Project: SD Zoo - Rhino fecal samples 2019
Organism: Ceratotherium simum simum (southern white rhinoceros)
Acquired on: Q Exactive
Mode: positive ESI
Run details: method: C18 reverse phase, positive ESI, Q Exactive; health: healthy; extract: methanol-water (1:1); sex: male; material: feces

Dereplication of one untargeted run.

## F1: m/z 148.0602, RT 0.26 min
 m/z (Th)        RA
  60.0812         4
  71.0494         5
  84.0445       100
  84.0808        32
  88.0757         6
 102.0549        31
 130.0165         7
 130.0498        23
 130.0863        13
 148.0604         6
C5H9NO4, [M+H]+: glutamic acid or an isomer (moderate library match). NC(CCC(=O)O)C(=O)O.
Peak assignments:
148.0604 = C5H10NO4+ precursor
130.0498 = C5H8NO3+
102.0549 = C4H8NO2+
84.0445 = C4H6NO+

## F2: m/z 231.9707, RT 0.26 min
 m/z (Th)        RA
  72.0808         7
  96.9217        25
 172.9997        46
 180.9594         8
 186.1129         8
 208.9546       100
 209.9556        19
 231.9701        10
Not annotated.

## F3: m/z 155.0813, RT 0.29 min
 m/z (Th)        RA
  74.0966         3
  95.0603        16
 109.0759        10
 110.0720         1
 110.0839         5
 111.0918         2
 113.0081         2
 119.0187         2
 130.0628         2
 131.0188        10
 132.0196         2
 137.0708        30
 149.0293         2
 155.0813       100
Likely formula C7H10N2O2 ([M+H]+, ion C7H11N2O2+). Confidence 0.96.
Peak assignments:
155.0813 = C7H11N2O2+ precursor
137.0708 = C7H9N2O+
111.0918 = C6H11N2+
109.0759 = C6H9N2+
95.0603 = C5H7N2+
Ranked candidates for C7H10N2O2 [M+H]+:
3-(1-methylimidazol-4-yl)propanoic acid, Cn1cnc(CCC(=O)O)c1 (0.10)
other (0.90)
